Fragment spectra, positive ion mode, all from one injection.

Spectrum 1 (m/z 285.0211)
faint (up to 10%): 157.0131	92.0497 [C6H6N+ (piece *c1ccc(N)cc1)] | moderate (10 to 30%): 108.0430 [C4H4N4+•] | intense (over 30%): 156.0107 [C6H6NO2S+ (piece *S(=O)(=O)c1ccc(N)cc1)]	285.0208 [precursor]
Interpretation: Best structure, with high confidence: Sulfachloropyridazine, Nc1ccc(S(=O)(=O)Nc2ccc(Cl)nn2)cc1 (C10H9ClN4O2S, [M+H]+). Likely class: Benzene and substituted derivatives. RT 152 s.
Ranked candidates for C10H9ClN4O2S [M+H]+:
- Sulfachloropyridazine, Nc1ccc(S(=O)(=O)Nc2ccc(Cl)nn2)cc1, p=0.91
- Sulfaclozine, Nc1ccc(S(=O)(=O)Nc2cncc(Cl)n2)cc1, p=0.04
- something else, p=0.05

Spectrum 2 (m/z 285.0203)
faint (up to 10%): 157.0140	92.0499 [C6H6N+]	130.0146	110.0586 | moderate (10 to 30%): 108.0434 [C6H6NO+] | intense (over 30%): 156.0112 [C6H6NO2S+]	285.0208 [precursor]
Interpretation: Putatively Sulfachloropyridazine (C10H9ClN4O2S, [M+H]+): Nc1ccc(S(=O)(=O)Nc2ccc(Cl)nn2)cc1 Ambiguous: Sulfaclozine (Nc1ccc(S(=O)(=O)Nc2cncc(Cl)n2)cc1) fits too. RT 152 s.

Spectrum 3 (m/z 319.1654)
faint (up to 10%): 149.0805	135.0687	195.0824	302.1572	176.0703 [C10H10NO2+]	259.1418	292.1708	132.0809 [C9H10N+]	96.0810 [C6H10N+]	273.1996	177.0923	194.0521	256.0929 | moderate (10 to 30%): 273.1581 [C16H21N2O2+ (loss of CH2O2)]	319.1636 [precursor]	167.0894	291.1710 [C16H23N2O3+ (loss of CO)]	134.0587 | intense (over 30%): 166.0860 [C9H12NO2+]	194.0806 [C10H12NO3+]	148.0745 [C9H10NO+]	301.1563 [C17H21N2O3+ (loss of H2O)]
Interpretation: Ion C17H23N2O4+, likely [M+H]+ of C17H22N2O4; structure open. RT 166 s.

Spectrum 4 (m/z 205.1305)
faint (up to 10%): 196.1350	165.1178	179.1125	186.1086	162.1053 | intense (over 30%): 205.1301 [precursor]	178.1199 [C9H17NNaO+ (loss of HCN)]
Interpretation: Ion formula C10H18N2NaO+; adduct and structure open. RT 168 s.

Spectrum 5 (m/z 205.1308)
faint (up to 10%): 179.1239	154.0322	196.1261	162.0362	202.0963 | moderate (10 to 30%): 178.1197 [C9H17NNaO+ (loss of HCN)] | intense (over 30%): 205.1307 [precursor]
Interpretation: Ion formula C10H18N2NaO+; adduct and structure open. RT 168 s.

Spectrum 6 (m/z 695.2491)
faint (up to 10%): 553.1843 [C33H29O8+]	321.1108 [C20H17O4+]	152.0410	259.0956 [C15H15O4+]	298.1172	341.0998 [C19H17O6+]	419.1495 [C25H23O6+]	333.1167 [C14H21O9+]	307.0960 [C19H15O4+]	543.2028 [C32H31O8+]	659.2233 [C40H35O9+ (loss of 2 H2O)]	291.1025 [C19H15O3+]	541.1801	571.1971	323.1267	265.0816 | moderate (10 to 30%): 297.1122 [C18H17O4+]	677.2386 [C40H37O10+ (loss of H2O)]	695.2490 [precursor]	678.2416 | intense (over 30%): 151.0390 [C8H7O3+]	137.0590 [C8H9O2+]
Interpretation: Ion formula C40H39O11+; adduct and structure open. RT 203 s.

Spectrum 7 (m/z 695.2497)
faint (up to 10%): 152.0413	298.1148	553.1874 [C33H29O8+]	321.1119 [C20H17O4+]	231.0648 [C13H11O4+]	678.2477	265.0840 [C17H13O3+]	323.1290 [C20H19O4+]	341.1032 [C19H17O6+]	541.1867	191.0698	189.0538	187.0749	286.1203	122.0360	237.0900 | moderate (10 to 30%): 677.2336 [C40H37O10+ (loss of H2O)]	259.0960 [C15H15O4+]	695.2462 [precursor] | intense (over 30%): 151.0388 [C8H7O3+]	297.1123 [C18H17O4+]	137.0598 [C8H9O2+]
Interpretation: Ion formula C40H39O11+; adduct and structure open. RT 204 s.

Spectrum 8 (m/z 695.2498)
faint (up to 10%): 541.1897	553.1898	417.1339 [C25H21O6+]	152.0415	265.0854 [C17H13O3+]	695.2528 [precursor]	131.0487 [C9H7O+]	341.0979	165.0709	542.1863	298.1149	191.0667	315.1047	175.0748 [C11H11O2+]	571.1963 [C33H31O9+]	271.0792 [C12H15O7+] | moderate (10 to 30%): 297.1128 [C18H17O4+]	137.0578	321.1108 [C20H17O4+]	677.2439	259.0991 | intense (over 30%): 151.0383 [C8H7O3+]
Interpretation: Ion formula C40H39O11+; adduct and structure open. RT 206 s.

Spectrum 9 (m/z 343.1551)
faint (up to 10%): 187.0776	205.0843 [C12H13O3+]	293.1175 [C19H17O3+ (loss of CH6O2)]	326.1386	341.2675	152.0426	175.0757 [C11H11O2+]	261.0871	218.0602	224.0840	336.2427	188.1007	145.0707	252.0735 | moderate (10 to 30%): 240.2328	325.1446 [C20H21O4+ (loss of H2O)]	343.1562 [precursor]	159.0801 [C11H11O+]	219.0998 [C13H15O3+]	241.2373	191.1087 | intense (over 30%): 151.0390 [C8H7O3+]
Interpretation: Ion formula C20H23O5+; adduct and structure open. RT 208 s.

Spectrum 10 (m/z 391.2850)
faint (up to 10%): 319.2414 [C24H31+ (loss of H8O4)]	391.2808 [precursor]	215.1783 [C16H23+]	327.2693 [C23H35O+ (loss of CH2O2 + H2O)]	338.2579	201.1658	245.1503	247.1698 [C16H23O2+]	357.2704	121.0991	149.1327 [C11H17+]	259.1705 [C17H23O2+]	107.0832	213.1709 | moderate (10 to 30%): 356.2675	310.2590	374.2803 [C24H38O3+•]	145.1024 | intense (over 30%): 355.2643 [C24H35O2+ (loss of 2 H2O)]	309.2577 [C23H33+ (loss of CH6O4)]	373.2731 [C24H37O3+ (loss of H2O)]	337.2527 [C24H33O+ (loss of 3 H2O)]
Interpretation: Putatively 12-Ketolithocholic acid (C24H38O4, [M+H]+): CC(CCC(=O)O)C1CCC2C3CCC4CC(O)CCC4(C)C3CC(=O)C12C. Compound class: Lipids and lipid-like molecules > Steroids and steroid derivatives. RT 233 s.

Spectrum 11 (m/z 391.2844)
faint (up to 10%): 215.1791 [C16H23+]	327.2667 [C23H35O+ (loss of CH2O2 + H2O)]	201.1647 [C15H21+]	319.2437 [C24H31+ (loss of H8O4)]	199.1490 [C15H19+]	187.1508	245.1489	338.2546	161.1323 [C12H17+]	311.2621	171.1151	107.0853	357.2655 | moderate (10 to 30%): 356.2675	374.2783	337.2549	310.2619	391.2859 [precursor]	145.1002 [C11H13+] | intense (over 30%): 355.2630 [C24H35O2+ (loss of 2 H2O)]	373.2731 [C24H37O3+ (loss of H2O)]	309.2578 [C23H33+ (loss of CH6O4)]
Interpretation: 12-Ketolithocholic acid, C24H38O4, [M+H]+, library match (level 2). SMILES CC(CCC(=O)O)C1CCC2C3CCC4CC(O)CCC4(C)C3CC(=O)C12C. Belongs to Lipids and lipid-like molecules > Steroids and steroid derivatives. RT 234 s.

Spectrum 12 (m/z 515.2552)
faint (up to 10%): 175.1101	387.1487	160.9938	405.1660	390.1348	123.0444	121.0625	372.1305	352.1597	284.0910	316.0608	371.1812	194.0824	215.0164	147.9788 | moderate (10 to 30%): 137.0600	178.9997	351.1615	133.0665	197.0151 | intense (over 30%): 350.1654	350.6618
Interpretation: Unknown. RT 255 s.
